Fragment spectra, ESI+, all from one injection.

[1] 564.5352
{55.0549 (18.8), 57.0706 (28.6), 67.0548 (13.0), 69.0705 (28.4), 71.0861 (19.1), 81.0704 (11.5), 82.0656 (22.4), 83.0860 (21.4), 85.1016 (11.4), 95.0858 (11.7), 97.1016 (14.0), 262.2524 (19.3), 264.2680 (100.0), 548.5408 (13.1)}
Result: Lipid: Cer 18:1;O2/18:1 (C36H69NO3, [M+H]+). tR 4.3 min.
Peak formulas, by exact mass: 55.0549 = C4H7+; 57.0706 = C4H9+; 67.0548 = C5H7+; 69.0705 = C5H9+; 71.0861 = C5H11+; 81.0704 = C6H9+; 82.0656 = C5H8N+; 83.0860 = C6H11+; 85.1016 = C6H13+; 95.0858 = C7H11+; 97.1016 = C7H13+; 262.2524 = C18H32N+; 264.2680 = C18H34N+

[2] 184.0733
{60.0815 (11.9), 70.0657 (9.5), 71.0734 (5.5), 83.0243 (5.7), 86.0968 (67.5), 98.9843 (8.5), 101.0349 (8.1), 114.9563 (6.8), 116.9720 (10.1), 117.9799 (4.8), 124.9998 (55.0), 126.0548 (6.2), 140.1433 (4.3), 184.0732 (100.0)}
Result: Phosphocholine, C[N+](C)(C)CCOP(=O)([O-])O; C5H15NO4P, [M]+. No standard was run. tR 4.3 min.
Possible structures for C5H14NO4P [M]+ (probability): 92% Phosphocholine, C[N+](C)(C)CCOP(=O)([O-])O; 8% not listed
Peak formulas, by exact mass: 60.0815 = C3H10N+ protonated trimethylamine; 70.0657 = C4H8N+; 86.0968 = C5H12N+; 98.9843 = H4O4P+; 124.9998 = C2H6O4P+; 184.0732 = precursor

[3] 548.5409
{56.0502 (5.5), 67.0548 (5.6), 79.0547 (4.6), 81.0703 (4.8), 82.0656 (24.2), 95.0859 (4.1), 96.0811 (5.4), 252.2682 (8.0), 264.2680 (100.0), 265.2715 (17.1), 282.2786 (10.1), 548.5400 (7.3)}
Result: Fragments are those of a ceramide. Mass fits Cer 18:1;O2/18:0, C36H71NO3, as [M+H-H2O]+. tR 4.3 min.
Peak formulas, by exact mass: 56.0502 = C3H6N+; 67.0548 = C5H7+; 79.0547 = C6H7+; 81.0703 = C6H9+; 82.0656 = C5H8N+; 95.0859 = C7H11+; 96.0811 = C6H10N+; 252.2682 = C17H34N+; 264.2680 = C18H34N+; 282.2786 = C18H36NO+; 548.5400 = precursor

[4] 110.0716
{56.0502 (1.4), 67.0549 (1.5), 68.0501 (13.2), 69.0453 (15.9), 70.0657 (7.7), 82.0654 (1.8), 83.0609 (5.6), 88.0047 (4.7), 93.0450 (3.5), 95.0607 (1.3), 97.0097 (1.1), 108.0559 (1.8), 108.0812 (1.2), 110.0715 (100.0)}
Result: Ion formula C5H8N3+; adduct and structure open. tR 4.3 min.
Peak formulas, by exact mass: 56.0502 = C3H6N+; 68.0501 = C4H6N+; 69.0453 = C3H5N2+; 70.0657 = C4H8N+; 83.0609 = C4H7N2+; 93.0450 = C5H5N2+; 110.0715 = precursor

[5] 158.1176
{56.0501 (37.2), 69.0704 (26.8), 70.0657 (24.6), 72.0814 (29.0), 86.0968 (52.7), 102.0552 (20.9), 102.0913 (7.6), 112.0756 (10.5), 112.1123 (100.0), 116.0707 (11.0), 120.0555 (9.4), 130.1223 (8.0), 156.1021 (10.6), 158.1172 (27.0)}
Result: Likely formula C8H15NO2 ([M+H]+, ion C8H16NO2+). tR 4.3 min.
Possible structures for C8H15NO2 [M+H]+ (probability): 13% 2-(ethenylamino)-4-methylpentanoic acid, C=CNC(CC(C)C)C(=O)O; 4% 2-methyl-4-(2-methylpropyl)-1,3-oxazolidin-5-one, CC(C)CC1NC(C)OC1=O; 83% not listed
Peak formulas, by exact mass: 56.0501 = C3H6N+; 69.0704 = C5H9+; 70.0657 = C4H8N+; 72.0814 = C4H10N+; 86.0968 = C5H12N+; 102.0552 = C4H8NO2+; 102.0913 = C5H12NO+; 112.0756 = C6H10NO+; 112.1123 = C7H14N+; 116.0707 = C5H10NO2+; 130.1223 = C7H16NO+; 158.1172 = precursor

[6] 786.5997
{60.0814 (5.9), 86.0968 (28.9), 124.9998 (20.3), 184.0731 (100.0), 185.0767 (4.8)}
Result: Level 3: PC 36:2 | C44H84NO8P | [M+H]+. tR 4.3 min.
Peak formulas, by exact mass: 60.0814 = C3H10N+; 86.0968 = C5H12N+; 124.9998 = C2H6O4P+; 184.0731 = C5H15NO4P+

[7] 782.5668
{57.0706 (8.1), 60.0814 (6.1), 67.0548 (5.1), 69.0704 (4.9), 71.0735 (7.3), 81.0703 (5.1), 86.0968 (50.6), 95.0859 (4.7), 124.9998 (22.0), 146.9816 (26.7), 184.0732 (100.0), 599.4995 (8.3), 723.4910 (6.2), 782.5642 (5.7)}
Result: Ion formula C42H82NNaO8P+; adduct and structure open. Class: Glycerophospholipids. tR 4.3 min.
Peak formulas, by exact mass: 57.0706 = C4H9+; 60.0814 = C3H10N+; 67.0548 = C5H7+; 69.0704 = C5H9+; 81.0703 = C6H9+; 86.0968 = C5H12N+; 95.0859 = C7H11+; 146.9816 = C2H5NaO4P+; 599.4995 = C37H68NaO4+; 782.5642 = precursor

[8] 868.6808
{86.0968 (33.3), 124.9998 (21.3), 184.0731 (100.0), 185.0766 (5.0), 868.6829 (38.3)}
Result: phosphatidylcholine; PC 42:3; C50H94NO8P; [M+H]+. Only the total of carbons and double bonds is known. tR 4.3 min.
Peak formulas, by exact mass: 86.0968 = C5H12N+; 124.9998 = C2H6O4P+; 184.0731 = C5H15NO4P+; 868.6829 = precursor

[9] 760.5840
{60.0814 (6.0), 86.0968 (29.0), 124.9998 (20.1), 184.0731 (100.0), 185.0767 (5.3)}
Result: Fragments are those of a phosphatidylcholine. Mass fits PC 34:1, C42H82NO8P, as [M+H]+. tR 4.3 min.
Peak formulas, by exact mass: 60.0814 = C3H10N+; 86.0968 = C5H12N+; 124.9998 = C2H6O4P+; 184.0731 = C5H15NO4P+

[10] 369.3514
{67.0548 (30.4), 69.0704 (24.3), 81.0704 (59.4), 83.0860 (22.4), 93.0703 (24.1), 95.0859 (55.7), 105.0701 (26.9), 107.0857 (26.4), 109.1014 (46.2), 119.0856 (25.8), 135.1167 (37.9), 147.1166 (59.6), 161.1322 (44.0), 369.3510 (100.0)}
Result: Ion formula C27H45+; adduct and structure open. Class: Steroids and steroid derivatives. tR 4.4 min.
Peak formulas, by exact mass: 67.0548 = C5H7+; 69.0704 = C5H9+; 81.0704 = C6H9+; 83.0860 = C6H11+; 93.0703 = C7H9+; 95.0859 = C7H11+; 105.0701 = C8H9+; 107.0857 = C8H11+; 109.1014 = C8H13+; 119.0856 = C9H11+; 135.1167 = C10H15+; 147.1166 = C11H15+; 161.1322 = C12H17+; 369.3510 = precursor

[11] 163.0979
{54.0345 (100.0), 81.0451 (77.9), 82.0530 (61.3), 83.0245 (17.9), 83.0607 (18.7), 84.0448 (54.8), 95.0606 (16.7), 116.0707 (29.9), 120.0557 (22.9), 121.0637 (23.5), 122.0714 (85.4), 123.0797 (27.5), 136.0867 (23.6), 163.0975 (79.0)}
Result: Ion formula C8H11N4+; adduct and structure open. tR 4.4 min.
Peak formulas, by exact mass: 54.0345 = C3H4N+; 81.0451 = C4H5N2+; 83.0607 = C4H7N2+; 95.0606 = C5H7N2+; 120.0557 = C6H6N3+; 121.0637 = C6H7N3+•; 122.0714 = C6H8N3+; 123.0797 = C6H9N3+•; 136.0867 = C7H10N3+; 163.0975 = precursor

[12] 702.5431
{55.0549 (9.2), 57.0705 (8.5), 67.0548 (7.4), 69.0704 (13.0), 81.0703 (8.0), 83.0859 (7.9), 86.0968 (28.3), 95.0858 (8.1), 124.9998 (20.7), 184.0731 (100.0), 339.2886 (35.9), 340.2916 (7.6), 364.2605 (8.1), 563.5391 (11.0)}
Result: Ion formula C39H77NO7P+; adduct and structure open. Class: Glycerophospholipids. tR 4.4 min.
Peak formulas, by exact mass: 55.0549 = C4H7+; 57.0705 = C4H9+; 67.0548 = C5H7+; 69.0704 = C5H9+; 81.0703 = C6H9+; 83.0859 = C6H11+; 86.0968 = C5H12N+; 95.0858 = C7H11+; 124.9998 = C2H6O4P+; 184.0731 = C5H15NO4P+; 339.2886 = C21H39O3+; 364.2605 = C18H39NO4P+; 563.5391 = C37H71O3+

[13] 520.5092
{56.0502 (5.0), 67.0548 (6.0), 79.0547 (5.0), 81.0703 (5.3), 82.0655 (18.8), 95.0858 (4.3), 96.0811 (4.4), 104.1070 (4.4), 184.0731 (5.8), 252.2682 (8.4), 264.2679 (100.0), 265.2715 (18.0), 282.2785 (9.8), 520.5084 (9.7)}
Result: ceramide; Cer 18:1;O2/16:0; C34H67NO3; [M+H-H2O]+. tR 4.4 min.
Peak formulas, by exact mass: 56.0502 = C3H6N+; 67.0548 = C5H7+; 79.0547 = C6H7+; 81.0703 = C6H9+; 82.0655 = C5H8N+; 95.0858 = C7H11+; 96.0811 = C6H10N+; 252.2682 = C17H34N+; 264.2679 = C18H34N+; 282.2785 = C18H36NO+; 520.5084 = precursor

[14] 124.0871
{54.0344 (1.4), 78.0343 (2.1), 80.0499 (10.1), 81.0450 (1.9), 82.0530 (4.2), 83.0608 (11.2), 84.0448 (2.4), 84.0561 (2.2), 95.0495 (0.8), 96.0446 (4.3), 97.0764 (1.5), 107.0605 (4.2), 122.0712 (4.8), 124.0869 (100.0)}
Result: Ion formula C6H10N3+; adduct and structure open. Class: Diazines. tR 4.4 min.
Peak formulas, by exact mass: 54.0344 = C3H4N+; 78.0343 = C5H4N+; 80.0499 = C5H6N+; 81.0450 = C4H5N2+; 83.0608 = C4H7N2+; 84.0561 = C3H6N3+; 97.0764 = C5H9N2+; 107.0605 = C6H7N2+; 124.0869 = precursor

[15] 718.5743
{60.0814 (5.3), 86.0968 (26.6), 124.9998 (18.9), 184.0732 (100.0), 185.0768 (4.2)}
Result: [M+H]+ of PC O-32:1, C40H80NO7P (rule-based lipid annotation). tR 4.4 min.
Peak formulas, by exact mass: 60.0814 = C3H10N+; 86.0968 = C5H12N+; 124.9998 = C2H6O4P+; 184.0732 = C5H15NO4P+

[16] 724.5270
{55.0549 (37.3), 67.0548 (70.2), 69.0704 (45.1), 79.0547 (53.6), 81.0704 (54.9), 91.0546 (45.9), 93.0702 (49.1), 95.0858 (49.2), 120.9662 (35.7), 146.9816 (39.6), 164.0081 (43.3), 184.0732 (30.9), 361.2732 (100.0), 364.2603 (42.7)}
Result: Ion formula C41H75NO7P+; adduct and structure open. Class: Glycerophospholipids. tR 4.4 min.
Peak formulas, by exact mass: 55.0549 = C4H7+; 67.0548 = C5H7+; 69.0704 = C5H9+; 79.0547 = C6H7+; 81.0704 = C6H9+; 91.0546 = C7H7+; 93.0702 = C7H9+; 95.0858 = C7H11+; 184.0732 = C5H15NO4P+; 361.2732 = C23H37O3+; 364.2603 = C18H39NO4P+

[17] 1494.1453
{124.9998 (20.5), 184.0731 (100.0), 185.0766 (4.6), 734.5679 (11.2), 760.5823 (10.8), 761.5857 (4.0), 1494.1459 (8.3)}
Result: Not annotated. tR 4.5 min.

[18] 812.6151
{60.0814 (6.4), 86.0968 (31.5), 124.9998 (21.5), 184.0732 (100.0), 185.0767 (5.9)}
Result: Lipid: PC 38:3 (C46H86NO8P, [M+H]+). tR 4.5 min.
Peak formulas, by exact mass: 60.0814 = C3H10N+; 86.0968 = C5H12N+; 124.9998 = C2H6O4P+; 184.0732 = C5H15NO4P+

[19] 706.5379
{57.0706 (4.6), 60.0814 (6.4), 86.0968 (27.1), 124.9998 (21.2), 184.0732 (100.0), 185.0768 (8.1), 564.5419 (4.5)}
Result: phosphatidylcholine; PC 30:0; C38H76NO8P; [M+H]+. tR 4.5 min.
Peak formulas, by exact mass: 57.0706 = C4H9+; 60.0814 = C3H10N+; 86.0968 = C5H12N+; 124.9998 = C2H6O4P+; 184.0732 = C5H15NO4P+

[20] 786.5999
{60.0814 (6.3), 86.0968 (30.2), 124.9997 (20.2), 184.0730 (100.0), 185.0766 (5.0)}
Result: Lipid: PC 36:2 (C44H84NO8P, [M+H]+). tR 4.5 min.
Peak formulas, by exact mass: 60.0814 = C3H10N+; 86.0968 = C5H12N+; 124.9997 = C2H6O4P+; 184.0730 = C5H15NO4P+

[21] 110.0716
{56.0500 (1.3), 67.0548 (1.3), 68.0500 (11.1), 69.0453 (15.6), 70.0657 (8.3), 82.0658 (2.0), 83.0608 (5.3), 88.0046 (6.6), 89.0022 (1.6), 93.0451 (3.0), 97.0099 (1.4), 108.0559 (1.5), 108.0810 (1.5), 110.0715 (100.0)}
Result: Ion formula C5H8N3+; adduct and structure open. tR 4.5 min.
Peak formulas, by exact mass: 56.0500 = C3H6N+; 68.0500 = C4H6N+; 69.0453 = C3H5N2+; 70.0657 = C4H8N+; 83.0608 = C4H7N2+; 93.0451 = C5H5N2+; 110.0715 = precursor

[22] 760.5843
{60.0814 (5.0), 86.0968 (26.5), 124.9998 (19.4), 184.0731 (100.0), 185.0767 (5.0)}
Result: Level 3: PC 34:1 | C42H82NO8P | [M+H]+. tR 4.5 min.
Peak formulas, by exact mass: 60.0814 = C3H10N+; 86.0968 = C5H12N+; 124.9998 = C2H6O4P+; 184.0731 = C5H15NO4P+

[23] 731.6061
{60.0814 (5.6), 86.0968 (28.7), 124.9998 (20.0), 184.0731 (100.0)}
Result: sphingomyelin; SM 36:1;O2; C41H83N2O6P; [M+H]+. Only the total of carbons and double bonds is known. tR 4.5 min.
Peak formulas, by exact mass: 60.0814 = C3H10N+; 86.0968 = C5H12N+; 124.9998 = C2H6O4P+; 184.0731 = C5H15NO4P+

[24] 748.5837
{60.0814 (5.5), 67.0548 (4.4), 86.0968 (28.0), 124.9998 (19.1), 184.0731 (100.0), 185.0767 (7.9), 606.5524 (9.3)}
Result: Fragments are those of a phosphatidylcholine. Mass fits PC 33:0, C41H82NO8P, as [M+H]+. tR 4.5 min.
Peak formulas, by exact mass: 60.0814 = C3H10N+; 67.0548 = C5H7+; 86.0968 = C5H12N+; 124.9998 = C2H6O4P+; 184.0731 = C5H15NO4P+

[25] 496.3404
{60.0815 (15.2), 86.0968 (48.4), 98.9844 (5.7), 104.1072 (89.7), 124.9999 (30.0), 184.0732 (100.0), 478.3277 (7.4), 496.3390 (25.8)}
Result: [M+H]+ of LPC 16:0, C24H50NO7P (rule-based lipid annotation). tR 4.5 min.
Peak formulas, by exact mass: 60.0815 = C3H10N+; 86.0968 = C5H12N+; 98.9844 = H4O4P+; 104.1072 = C5H14NO+; 124.9999 = C2H6O4P+; 184.0732 = C5H15NO4P+; 496.3390 = precursor

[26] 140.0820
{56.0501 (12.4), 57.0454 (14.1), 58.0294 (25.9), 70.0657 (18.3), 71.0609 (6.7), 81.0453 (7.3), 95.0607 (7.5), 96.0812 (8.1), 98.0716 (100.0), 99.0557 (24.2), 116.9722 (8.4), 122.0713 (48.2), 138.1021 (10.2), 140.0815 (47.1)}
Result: Ion formula C6H10N3O+; adduct and structure open. tR 4.6 min.
Peak formulas, by exact mass: 56.0501 = C3H6N+; 57.0454 = C2H5N2+; 58.0294 = C2H4NO+; 70.0657 = C4H8N+; 71.0609 = C3H7N2+; 81.0453 = C4H5N2+; 95.0607 = C5H7N2+; 98.0716 = C4H8N3+; 99.0557 = C4H7N2O+; 122.0713 = C6H8N3+; 140.0815 = precursor

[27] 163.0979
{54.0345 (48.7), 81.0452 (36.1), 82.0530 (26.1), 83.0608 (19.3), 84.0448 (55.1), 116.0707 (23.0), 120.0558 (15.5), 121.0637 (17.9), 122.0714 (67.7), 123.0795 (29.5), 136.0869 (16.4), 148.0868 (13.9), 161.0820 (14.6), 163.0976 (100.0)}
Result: Ion formula C8H11N4+; adduct and structure open. tR 4.6 min.
Peak formulas, by exact mass: 54.0345 = C3H4N+; 81.0452 = C4H5N2+; 83.0608 = C4H7N2+; 120.0558 = C6H6N3+; 121.0637 = C6H7N3+•; 122.0714 = C6H8N3+; 123.0795 = C6H9N3+•; 136.0869 = C7H10N3+; 163.0976 = precursor

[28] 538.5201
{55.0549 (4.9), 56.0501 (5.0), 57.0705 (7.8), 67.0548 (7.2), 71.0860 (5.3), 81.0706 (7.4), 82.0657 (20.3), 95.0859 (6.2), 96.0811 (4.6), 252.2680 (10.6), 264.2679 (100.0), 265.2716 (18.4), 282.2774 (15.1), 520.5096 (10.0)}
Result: [M+H]+ of C34H67NO3. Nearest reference: Cer 18:1;O2/16:0; the fit is partial. tR 4.6 min.
Peak formulas, by exact mass: 81.0706 = C6H9+; 82.0657 = C5H8N+; 95.0859 = C7H11+; 96.0811 = C6H10N+; 252.2680 = C17H34N+; 264.2679 = C18H34N+

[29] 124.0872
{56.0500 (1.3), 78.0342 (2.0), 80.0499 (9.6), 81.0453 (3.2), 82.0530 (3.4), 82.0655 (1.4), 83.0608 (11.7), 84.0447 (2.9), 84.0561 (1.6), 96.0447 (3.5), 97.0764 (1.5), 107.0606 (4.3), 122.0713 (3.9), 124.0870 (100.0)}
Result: Ion formula C6H10N3+; adduct and structure open. Class: Diazines. tR 4.6 min.
Peak formulas, by exact mass: 56.0500 = C3H6N+; 78.0342 = C5H4N+; 80.0499 = C5H6N+; 81.0453 = C4H5N2+; 82.0655 = C5H8N+; 83.0608 = C4H7N2+; 84.0561 = C3H6N3+; 97.0764 = C5H9N2+; 107.0606 = C6H7N2+; 124.0870 = precursor

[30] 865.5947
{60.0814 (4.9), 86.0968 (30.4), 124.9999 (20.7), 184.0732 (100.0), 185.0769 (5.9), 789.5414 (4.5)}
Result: No annotation. tR 4.6 min.

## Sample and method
Source: Mus musculus
Instrument: Q Exactive Plus
Preparation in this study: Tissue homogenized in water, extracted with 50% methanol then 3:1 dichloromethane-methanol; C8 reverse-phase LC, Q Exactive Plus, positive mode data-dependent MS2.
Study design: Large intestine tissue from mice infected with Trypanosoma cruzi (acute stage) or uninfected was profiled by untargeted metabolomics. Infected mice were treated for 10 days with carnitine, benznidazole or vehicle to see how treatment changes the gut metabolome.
Treatment: carnitine
Material: large intestine tissue
Intestine segment position: B
Time: 10 days of treatment
Health: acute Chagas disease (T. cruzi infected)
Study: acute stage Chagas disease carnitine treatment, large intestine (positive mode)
